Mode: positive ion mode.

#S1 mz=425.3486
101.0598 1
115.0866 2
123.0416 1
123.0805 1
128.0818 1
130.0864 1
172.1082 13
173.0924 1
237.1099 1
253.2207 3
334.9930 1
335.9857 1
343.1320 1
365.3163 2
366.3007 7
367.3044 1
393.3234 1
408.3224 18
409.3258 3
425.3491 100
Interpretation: Ion C23H45N4O3+, likely [M+H]+ of C23H44N4O3; structure open. Estimated probability 0.87. tR 412 s.

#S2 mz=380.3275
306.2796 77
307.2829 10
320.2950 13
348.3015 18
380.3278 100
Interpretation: Fragments: 348.3015 C21H38N3O+, 320.2950 C21H38NO+, 306.2796 C20H36NO+. Ion C22H42N3O2+, likely [M+H]+ of C22H41N3O2; structure open. Estimated probability 0.76. tR 435 s.

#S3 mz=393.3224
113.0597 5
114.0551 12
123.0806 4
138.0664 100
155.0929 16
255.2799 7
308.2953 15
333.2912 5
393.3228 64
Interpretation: Fragments: 155.0929 C6H11N4O+, 138.0664 C6H8N3O+. Ion formula C22H41N4O2+; adduct and structure open. Estimated probability 0.97. tR 428 s.

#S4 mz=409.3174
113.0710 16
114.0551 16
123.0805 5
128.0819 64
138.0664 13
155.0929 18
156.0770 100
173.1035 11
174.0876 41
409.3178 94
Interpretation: C22H41N4O3+ fits the precursor and fragments; [M+H]+ of C22H40N4O3. Structure not assigned. tR 425 s.

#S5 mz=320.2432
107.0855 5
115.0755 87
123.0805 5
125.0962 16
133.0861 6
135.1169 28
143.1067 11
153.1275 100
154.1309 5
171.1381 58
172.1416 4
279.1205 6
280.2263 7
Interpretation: Ion C16H34NO5+, likely [M+NH4]+ of C16H30O5; structure open. Estimated probability 0.98. tR 418 s.
Possible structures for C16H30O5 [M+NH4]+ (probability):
3-(3-hydroxydecanoyloxy)hexanoic acid, CCCCCCCC(O)CC(=O)OC(CCC)CC(=O)O 0.18
3-(3-hydroxyhexanoyloxy)decanoic acid, CCCCCCCC(CC(=O)O)OC(=O)CC(O)CCC 0.10
CC(CCCCCCCC(=O)O)OC1CCC(O)C(C)O1 (in silico) 0.03
something else 0.69

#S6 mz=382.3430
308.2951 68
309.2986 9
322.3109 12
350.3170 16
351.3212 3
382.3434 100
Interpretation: Ion C22H44N3O2+, likely [M+H]+ of C22H43N3O2; structure open. Estimated probability 0.97. tR 450 s.

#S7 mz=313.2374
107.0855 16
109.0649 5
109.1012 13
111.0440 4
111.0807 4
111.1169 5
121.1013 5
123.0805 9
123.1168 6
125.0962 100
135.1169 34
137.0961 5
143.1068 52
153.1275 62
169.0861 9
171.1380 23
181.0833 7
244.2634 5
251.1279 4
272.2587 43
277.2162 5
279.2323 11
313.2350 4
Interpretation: Main product ions: 171.1380 C10H19O2+, 153.1275 C10H17O+, 143.1068 C8H15O2+, 135.1169 C10H15+, 125.0962 C8H13O+, 107.0855 C8H11+. Ion formula C18H33O4+; adduct and structure open. Estimated probability 0.99. tR 451 s.

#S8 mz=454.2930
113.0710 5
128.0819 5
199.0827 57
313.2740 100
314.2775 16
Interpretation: Lipid: LPE 16:0 (C21H44NO7P, [M+H]+). tR 429 s.

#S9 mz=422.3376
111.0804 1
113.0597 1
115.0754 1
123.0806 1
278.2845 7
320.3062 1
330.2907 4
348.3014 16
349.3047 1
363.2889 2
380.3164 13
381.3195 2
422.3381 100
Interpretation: Formula only (level 4): C24H43N3O3, [M+H]+. tR 425 s.

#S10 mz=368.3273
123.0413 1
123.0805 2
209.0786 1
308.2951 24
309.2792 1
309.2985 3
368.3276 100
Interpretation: Fragment formulas: 309.2792 C20H37O2+, 308.2951 C20H38NO+, 123.0805 C8H11O+. Formula C21H41N3O2 ([M+H]+), rings plus double bonds: 3. No structure assigned. tR 452 s.

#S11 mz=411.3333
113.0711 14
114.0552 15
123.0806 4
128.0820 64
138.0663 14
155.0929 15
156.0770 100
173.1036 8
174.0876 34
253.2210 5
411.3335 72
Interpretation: Best ion formula, uncertain: C22H43N4O3+. Estimated probability 0.53. tR 440 s.

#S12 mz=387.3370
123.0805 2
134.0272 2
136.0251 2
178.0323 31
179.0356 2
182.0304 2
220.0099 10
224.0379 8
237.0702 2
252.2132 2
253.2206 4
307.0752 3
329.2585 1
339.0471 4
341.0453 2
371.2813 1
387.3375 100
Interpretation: No confident match or formula. tR 364 s.

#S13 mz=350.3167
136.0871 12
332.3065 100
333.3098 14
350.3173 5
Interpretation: Ion C21H40N3O+, likely [M+H]+ of C21H39N3O; structure open. Estimated probability 0.96. tR 431 s.

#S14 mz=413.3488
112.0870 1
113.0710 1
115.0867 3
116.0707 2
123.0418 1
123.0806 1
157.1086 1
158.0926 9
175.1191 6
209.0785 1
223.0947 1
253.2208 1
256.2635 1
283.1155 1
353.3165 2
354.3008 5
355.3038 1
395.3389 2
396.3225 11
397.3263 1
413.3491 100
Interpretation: Assigned ions: 396.3225 C22H42N3O3+, 175.1191 C6H15N4O2+, 158.0926 C6H12N3O2+. Ion C22H45N4O3+, likely [M+H]+ of C22H44N4O3; structure open. Estimated probability 0.99. tR 416 s.
Possible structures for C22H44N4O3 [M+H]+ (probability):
C16:0 N-Acyl Arginine, CCCCCCCCCCCCCCCC(=O)NC(CCCN=C(N)N)C(=O)O 0.16
something else 0.84

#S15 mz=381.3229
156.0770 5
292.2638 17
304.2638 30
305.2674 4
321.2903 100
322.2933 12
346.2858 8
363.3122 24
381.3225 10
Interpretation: Main product ions: 363.3122 C21H39N4O+, 321.2903 C20H37N2O+, 304.2638 C20H34NO+, 292.2638 C19H34NO+. Best ion formula, uncertain: C21H41N4O2+. Estimated probability 0.87. tR 377 s.

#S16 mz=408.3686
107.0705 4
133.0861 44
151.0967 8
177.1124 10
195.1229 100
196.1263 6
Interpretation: Ion C22H50NO5+, likely [M+NH4]+ of C22H46O5; structure open. Estimated probability 0.91. tR 496 s.
Possible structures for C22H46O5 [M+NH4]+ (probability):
2-[2-[2-(2-tetradecoxyethoxy)ethoxy]ethoxy]ethanol, CCCCCCCCCCCCCCOCCOCCOCCOCCO 0.47
CCCCCCCCCCC(C)CCOCCOCCOCCOCCO (in silico) 0.03
something else 0.50

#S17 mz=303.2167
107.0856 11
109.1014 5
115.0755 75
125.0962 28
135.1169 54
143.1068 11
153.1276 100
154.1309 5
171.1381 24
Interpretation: Ion C16H31O5+, likely [M+H]+ of C16H30O5; structure open. Estimated probability 0.99. tR 417 s.
Possible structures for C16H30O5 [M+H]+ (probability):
3-(3-hydroxydecanoyloxy)hexanoic acid, CCCCCCCC(O)CC(=O)OC(CCC)CC(=O)O 0.13
3-(3-hydroxyhexanoyloxy)decanoic acid, CCCCCCCC(CC(=O)O)OC(=O)CC(O)CCC 0.05
something else 0.82

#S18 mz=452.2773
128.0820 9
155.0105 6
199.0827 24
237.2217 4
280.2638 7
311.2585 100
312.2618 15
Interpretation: Fragments: 311.2585 C19H35O3+, 280.2638 C18H34NO+, 155.0105 C3H8O5P+. [M+H]+ of LPE 16:1, C21H42NO7P (rule-based lipid annotation). tR 416 s.

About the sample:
Organism: Pseudomonas sp. GV091
Acquired on: Q Exactive
Study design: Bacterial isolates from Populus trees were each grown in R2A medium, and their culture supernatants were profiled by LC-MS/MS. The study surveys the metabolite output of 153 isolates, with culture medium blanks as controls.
Run details: method: C18 reverse phase, positive mode, Q Exactive; medium: R2A; extract: methanol-water (1:1); material: culture supernatant; strain: Pseudomonas sp. GV091
Project: Populus trees 153 microbial isolates
Accession: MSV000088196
